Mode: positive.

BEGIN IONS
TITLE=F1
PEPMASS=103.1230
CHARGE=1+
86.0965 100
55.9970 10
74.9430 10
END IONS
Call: Likely formula C5H14N2 ([M+H]+, ion C5H15N2+). Class: Organonitrogen compounds. Confidence 0.96. Retention time: 542 s. Collision energy 57.
Peak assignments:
  m/z 86.0965 C5H12N+
Possible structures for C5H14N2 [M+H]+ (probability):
  Cadaverine, NCCCCCN, p=27%
  N-Isopropylethylenediamine, CC(C)NCCN, p=7%
  1-N'-propan-2-ylethane-1,1-diamine, CC(C)NC(C)N, p=6%
  Dimethylaminopropylamine, CN(C)CCCN, p=6%
  other, p=54%

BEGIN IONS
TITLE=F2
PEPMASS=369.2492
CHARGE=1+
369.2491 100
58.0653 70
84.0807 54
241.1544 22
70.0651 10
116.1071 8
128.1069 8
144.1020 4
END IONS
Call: Tentative composition C18H33N4O4+. Confidence 0.77. Retention time: 552 s. Collision energy 57.
Peak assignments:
  m/z 58.0653 C3H8N+
  m/z 70.0651 C4H8N+
  m/z 84.0807 C5H10N+
  m/z 116.1071 C6H14NO+
  m/z 128.1069 C7H14NO+
  m/z 144.1020 C7H14NO2+
  m/z 241.1544 C12H21N2O3+
  m/z 369.2491 C18H33N4O4+ (precursor)

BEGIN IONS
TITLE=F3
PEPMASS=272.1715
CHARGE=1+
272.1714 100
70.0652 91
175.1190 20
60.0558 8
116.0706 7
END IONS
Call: Likely formula C11H21N5O3 ([M+H]+, ion C11H22N5O3+). Class: Carboxylic acids and derivatives. Confidence 0.98. Retention time: 564 s. Collision energy 57.
Peak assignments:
  m/z 70.0652 C4H8N+
  m/z 116.0706 C5H10NO2+
  m/z 175.1190 C6H15N4O2+
  m/z 272.1714 C11H22N5O3+ (precursor)
Possible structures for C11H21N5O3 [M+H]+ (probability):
  NC(N)=NCCCC(N)C(=O)N1CCCC1C(=O)O, p=40%
  Prolylarginine, N=C(N)NCCCC(NC(=O)C1CCCN1)C(=O)O, p=7%
  other, p=53%

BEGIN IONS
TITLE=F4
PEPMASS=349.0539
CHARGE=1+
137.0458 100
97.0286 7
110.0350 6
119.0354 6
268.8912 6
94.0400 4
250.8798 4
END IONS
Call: [M+H]+, C10H13N4O8P, O=c1[nH]cnc2c1ncn2C1OC(COP(=O)(O)O)C(O)C1O, Inosine-5'-monophosphate [level 2]. (Nucleosides, nucleotides, and analogues / Purine nucleotides). Retention time: 556 s. Collision energy 57.
Peak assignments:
  m/z 94.0400 C4H4N3+
  m/z 97.0286 C5H5O2+
  m/z 110.0350 C4H4N3O+
  m/z 119.0354 C5H3N4+
  m/z 137.0458 C5H5N4O+ from *n1cnc2c(=O)[nH]cnc21

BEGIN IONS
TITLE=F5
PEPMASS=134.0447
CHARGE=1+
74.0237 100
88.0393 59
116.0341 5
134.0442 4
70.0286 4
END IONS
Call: Best structure, with high confidence: Aspartic acid, NC(CC(=O)O)C(=O)O (C4H7NO4, [M+H]+). Class: Carboxylic acids and derivatives. Confidence 0.97. Retention time: 552 s. Collision energy 57.
Peak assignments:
  m/z 70.0286 C3H4NO+
  m/z 74.0237 C2H4NO2+
  m/z 88.0393 C3H6NO2+
  m/z 116.0341 C4H6NO3+
  m/z 134.0442 C4H8NO4+ (precursor)
Possible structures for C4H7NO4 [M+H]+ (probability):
  Aspartic acid, NC(CC(=O)O)C(=O)O, p=97%
  other, p=3%

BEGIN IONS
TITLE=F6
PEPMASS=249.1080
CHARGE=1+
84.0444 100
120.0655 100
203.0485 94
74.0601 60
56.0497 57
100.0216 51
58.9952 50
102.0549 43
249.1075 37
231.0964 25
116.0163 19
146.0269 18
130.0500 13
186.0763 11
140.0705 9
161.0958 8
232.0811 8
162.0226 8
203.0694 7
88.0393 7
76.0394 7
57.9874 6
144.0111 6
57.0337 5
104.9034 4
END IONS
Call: Likely formula C9H16N2O6 ([M+H]+, ion C9H17N2O6+). Class: Carboxylic acids and derivatives. Confidence 0.99. Retention time: 561 s. Collision energy 57.
Peak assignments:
  m/z 56.0497 C3H6N+
  m/z 57.0337 C3H5O+
  m/z 74.0601 C3H8NO+
  m/z 76.0394 C2H6NO2+
  m/z 84.0444 C4H6NO+
  m/z 88.0393 C3H6NO2+
  m/z 102.0549 C4H8NO2+
  m/z 120.0655 C4H10NO3+
  m/z 130.0500 C5H8NO3+
  m/z 140.0705 C7H10NO2+
  m/z 186.0763 C8H12NO4+
  m/z 232.0811 C9H14NO6+
  m/z 249.1075 C9H17N2O6+ (precursor)
Possible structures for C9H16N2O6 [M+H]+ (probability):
  gamma-glutamylthreonine, CC(O)C(NC(=O)CCC(N)C(=O)O)C(=O)O, p=26%
  other, p=74%

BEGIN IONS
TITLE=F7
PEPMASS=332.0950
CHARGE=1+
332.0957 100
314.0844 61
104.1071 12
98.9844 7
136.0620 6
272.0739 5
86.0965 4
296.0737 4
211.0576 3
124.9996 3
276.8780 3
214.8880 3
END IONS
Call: Likely formula C11H19NO9 ([M+Na]+, ion C11H19NNaO9+). Class: Organooxygen compounds. Confidence 0.97. Retention time: 533 s. Collision energy 57.
Peak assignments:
  m/z 86.0965 C5H12N+
  m/z 104.1071 C5H14NO+
  m/z 211.0576 C8H12NaO5+
  m/z 272.0739 C9H15NNaO7+
  m/z 314.0844 C11H17NNaO8+
  m/z 332.0957 C11H19NNaO9+ (precursor)
Possible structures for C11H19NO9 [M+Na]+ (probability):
  N-acetylneuraminate, CC(=O)NC1C(O)CC(O)(C(=O)O)OC1C(O)C(O)CO, p=30%
  Aceneuramic acid, CC(=O)NC(C(O)CC(=O)C(=O)O)C(O)C(O)C(O)CO, p=21%
  CC(=O)NC1CC(O)(C(=O)O)OC(C(O)C(O)CO)C1O, p=3%
  other, p=46%

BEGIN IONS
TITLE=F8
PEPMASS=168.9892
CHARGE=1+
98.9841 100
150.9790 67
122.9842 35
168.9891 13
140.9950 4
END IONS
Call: Likely formula C3H5O6P ([M+H]+, ion C3H6O6P+). Confidence 0.98. Retention time: 548 s. Collision energy 57.
Peak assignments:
  m/z 98.9841 H4O4P+
  m/z 122.9842 C2H4O4P+
  m/z 140.9950 C2H6O5P+
  m/z 150.9790 C3H4O5P+
  m/z 168.9891 C3H6O6P+ (precursor)
Possible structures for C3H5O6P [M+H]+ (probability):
  Phosphoenolpyruvate, C=C(OP(=O)(O)O)C(=O)O, p=30%
  O=CC(C=O)OP(=O)(O)O (in silico), p=6%
  O=C(CO)C(=O)P(=O)(O)O (in silico), p=4%
  Phosphonopyruvate, O=C(O)C(=O)CP(=O)(O)O, p=4%
  other, p=56%

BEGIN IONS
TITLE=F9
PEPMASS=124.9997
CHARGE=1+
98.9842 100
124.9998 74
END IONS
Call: The ion is C2H6O4P+. May be an in-source fragment. Confidence 0.98. Retention time: 547 s. Collision energy 57.
Peak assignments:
  m/z 98.9842 H4O4P+
  m/z 124.9998 C2H6O4P+ (precursor)

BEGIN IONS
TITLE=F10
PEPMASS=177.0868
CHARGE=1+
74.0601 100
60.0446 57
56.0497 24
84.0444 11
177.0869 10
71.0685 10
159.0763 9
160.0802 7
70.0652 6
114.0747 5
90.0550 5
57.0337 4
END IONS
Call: Likely formula C6H12N2O4 ([M+H]+, ion C6H13N2O4+). Class: Carboxylic acids and derivatives. Confidence 0.97. Retention time: 528 s. Collision energy 57.
Peak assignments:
  m/z 56.0497 C3H6N+
  m/z 57.0337 C3H5O+
  m/z 60.0446 C2H6NO+
  m/z 70.0652 C4H8N+
  m/z 74.0601 C3H8NO+
  m/z 84.0444 C4H6NO+
  m/z 90.0550 C3H8NO2+
  m/z 159.0763 C6H11N2O3+
  m/z 177.0869 C6H13N2O4+ (precursor)
Possible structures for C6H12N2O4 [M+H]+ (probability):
  H-Thr-Gly-OH, CC(O)C(N)C(=O)NCC(=O)O, p=19%
  Glycyl-dl-threonine, CC(O)C(NC(=O)CN)C(=O)O, p=12%
  H-ser-ala-oh, CC(NC(=O)C(N)CO)C(=O)O, p=4%
  CNC(CO)C(=O)NCC(=O)O (in silico), p=3%
  other, p=62%

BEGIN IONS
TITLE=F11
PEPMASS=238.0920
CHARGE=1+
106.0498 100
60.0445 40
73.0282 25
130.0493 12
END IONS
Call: Likely formula C8H15NO7 ([M+H]+, ion C8H16NO7+). Confidence 0.90. Retention time: 562 s. Collision energy 57.
Peak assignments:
  m/z 60.0445 C2H6NO+
  m/z 73.0282 C3H5O2+
  m/z 106.0498 C3H8NO3+
  m/z 130.0493 C5H8NO3+
Possible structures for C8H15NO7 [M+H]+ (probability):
  NC(COC1OCC(O)C(O)C1O)C(=O)O, p=33%
  O=C(O)C(CO)NC1OC(CO)C(O)C1O, p=4%
  other, p=63%

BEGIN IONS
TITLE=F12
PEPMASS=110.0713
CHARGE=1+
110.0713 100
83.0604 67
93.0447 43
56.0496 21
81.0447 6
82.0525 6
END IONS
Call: The ion is C5H8N3+. May be an in-source fragment. Confidence 1.00. Retention time: 564 s. Collision energy 57.
Peak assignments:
  m/z 56.0496 C3H6N+
  m/z 81.0447 C4H5N2+
  m/z 83.0604 C4H7N2+
  m/z 93.0447 C5H5N2+
  m/z 110.0713 C5H8N3+ (precursor)

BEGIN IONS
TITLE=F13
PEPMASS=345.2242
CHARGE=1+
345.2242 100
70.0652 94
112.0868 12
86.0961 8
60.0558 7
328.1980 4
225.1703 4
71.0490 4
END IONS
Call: Likely formula C14H28N6O4 ([M+H]+, ion C14H29N6O4+). Class: Polypeptides. Confidence 0.98. Retention time: 533 s. Collision energy 57.
Peak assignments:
  m/z 70.0652 C4H8N+
  m/z 71.0490 C4H7O+
  m/z 86.0961 C5H12N+
  m/z 112.0868 C5H10N3+
  m/z 225.1703 C11H21N4O+
  m/z 328.1980 C14H26N5O4+
  m/z 345.2242 C14H29N6O4+ (precursor)
Possible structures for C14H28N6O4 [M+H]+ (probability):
  Arg-Ile-Gly, CCC(C)C(NC(=O)C(N)CCCN=C(N)N)C(=O)NCC(=O)O, p=29%
  other, p=71%

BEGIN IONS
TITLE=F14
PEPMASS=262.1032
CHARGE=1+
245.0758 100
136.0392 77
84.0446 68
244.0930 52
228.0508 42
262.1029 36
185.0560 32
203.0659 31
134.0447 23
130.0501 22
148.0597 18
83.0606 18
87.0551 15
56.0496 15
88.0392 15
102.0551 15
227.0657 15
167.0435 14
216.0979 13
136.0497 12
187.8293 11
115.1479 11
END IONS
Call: Likely formula C9H15N3O6 ([M+H]+, ion C9H16N3O6+). Class: Carboxylic acids and derivatives. Confidence 0.99. Retention time: 559 s. Collision energy 57.
Peak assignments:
  m/z 56.0496 C3H6N+
  m/z 83.0606 C4H7N2+
  m/z 84.0446 C4H6NO+
  m/z 87.0551 C3H7N2O+
  m/z 88.0392 C3H6NO2+
  m/z 102.0551 C4H8NO2+
  m/z 130.0501 C5H8NO3+
  m/z 134.0447 C4H8NO4+
  m/z 136.0392 C7H6NO2+
  m/z 136.0497 C6H6N3O+
  m/z 148.0597 C5H10NO4+
  m/z 185.0560 C7H9N2O4+
  m/z 203.0659 C7H11N2O5+
  m/z 216.0979 C8H14N3O4+
  m/z 227.0657 C9H11N2O5+
  m/z 244.0930 C9H14N3O5+
  m/z 245.0758 C9H13N2O6+
  m/z 262.1029 C9H16N3O6+ (precursor)
Possible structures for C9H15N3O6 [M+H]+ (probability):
  Gln-Asp, NC(=O)CCC(N)C(=O)NC(CC(=O)O)C(=O)O, p=48%
  Asn-Glu, NC(=O)CC(N)C(=O)NC(CCC(=O)O)C(=O)O, p=10%
  aspartylglutamine, NC(=O)CCC(NC(=O)C(N)CC(=O)O)C(=O)O, p=7%
  glu-asn, NC(=O)CC(NC(=O)C(N)CCC(=O)O)C(=O)O, p=4%
  other, p=31%

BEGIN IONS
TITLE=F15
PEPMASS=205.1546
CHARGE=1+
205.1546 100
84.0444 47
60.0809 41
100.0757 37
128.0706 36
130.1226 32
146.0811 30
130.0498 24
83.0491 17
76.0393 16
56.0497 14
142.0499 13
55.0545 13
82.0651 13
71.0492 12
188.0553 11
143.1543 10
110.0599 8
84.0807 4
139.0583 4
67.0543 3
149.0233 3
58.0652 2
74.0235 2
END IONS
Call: The ion is C9H21N2O3+. Class: Carboxylic acids and derivatives. Confidence 1.00. Retention time: 563 s. Collision energy 57.
Peak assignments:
  m/z 55.0545 C4H7+
  m/z 56.0497 C3H6N+
  m/z 58.0652 C3H8N+
  m/z 60.0809 C3H10N+
  m/z 67.0543 C5H7+
  m/z 71.0492 C4H7O+
  m/z 74.0235 C2H4NO2+
  m/z 76.0393 C2H6NO2+
  m/z 82.0651 C5H8N+
  m/z 83.0491 C5H7O+
  m/z 84.0444 C4H6NO+
  m/z 84.0807 C5H10N+
  m/z 100.0757 C5H10NO+
  m/z 110.0599 C6H8NO+
  m/z 128.0706 C6H10NO2+
  m/z 130.1226 C7H16NO+
  m/z 143.1543 C8H19N2+
  m/z 146.0811 C6H12NO3+
  m/z 205.1546 C9H21N2O3+ (precursor)
Possible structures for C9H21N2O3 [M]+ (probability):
  3-Hydroxy-N6,N6,N6-trimethyl-lysine, C[N+](C)(C)CCCC(O)C(N)C(=O)O, p=30%
  other, p=70%

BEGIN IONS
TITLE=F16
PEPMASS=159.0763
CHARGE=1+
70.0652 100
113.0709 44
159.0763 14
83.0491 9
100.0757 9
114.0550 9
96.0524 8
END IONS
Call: The ion is C6H11N2O3+. Class: Carboxylic acids and derivatives. Confidence 1.00. Retention time: 529 s. Collision energy 57.
Peak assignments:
  m/z 70.0652 C4H8N+
  m/z 83.0491 C5H7O+
  m/z 100.0757 C5H10NO+
  m/z 113.0709 C5H9N2O+
  m/z 114.0550 C5H8NO2+
  m/z 159.0763 C6H11N2O3+ (precursor)

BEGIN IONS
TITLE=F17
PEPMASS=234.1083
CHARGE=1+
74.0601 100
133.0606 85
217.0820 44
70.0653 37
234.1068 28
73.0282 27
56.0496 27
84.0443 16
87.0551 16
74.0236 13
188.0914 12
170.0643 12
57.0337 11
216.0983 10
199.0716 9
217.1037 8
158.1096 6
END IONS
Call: Likely formula C8H15N3O5 ([M+H]+, ion C8H16N3O5+). Class: Carboxylic acids and derivatives. Confidence 0.97. Retention time: 559 s. Collision energy 57.
Peak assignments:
  m/z 56.0496 C3H6N+
  m/z 57.0337 C3H5O+
  m/z 70.0653 C4H8N+
  m/z 73.0282 C3H5O2+
  m/z 74.0236 C2H4NO2+
  m/z 74.0601 C3H8NO+
  m/z 84.0443 C4H6NO+
  m/z 87.0551 C3H7N2O+
  m/z 133.0606 C4H9N2O3+
  m/z 199.0716 C8H11N2O4+
  m/z 216.0983 C8H14N3O4+
  m/z 217.0820 C8H13N2O5+
  m/z 234.1068 C8H16N3O5+ (precursor)
Possible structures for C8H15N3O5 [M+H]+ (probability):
  Thr-Asn, CC(O)C(N)C(=O)NC(CC(N)=O)C(=O)O, p=49%
  other, p=51%

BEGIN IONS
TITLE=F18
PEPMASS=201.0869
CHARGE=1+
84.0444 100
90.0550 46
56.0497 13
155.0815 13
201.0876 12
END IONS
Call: The ion is C8H13N2O4+. Class: Carboxylic acids and derivatives. Confidence 1.00. Retention time: 531 s. Collision energy 57.
Peak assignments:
  m/z 56.0497 C3H6N+
  m/z 84.0444 C4H6NO+
  m/z 90.0550 C3H8NO2+
  m/z 155.0815 C7H11N2O2+
  m/z 201.0876 C8H13N2O4+ (precursor)

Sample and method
Organism: Homo sapiens
Mass spectrometer: Thermo Q Exactive HF hybrid Orbitrap
Sample: strain: A549; treatment: mock infection (DMEM only); time: 4 days; material: A549 cells; genotype: Human
Title: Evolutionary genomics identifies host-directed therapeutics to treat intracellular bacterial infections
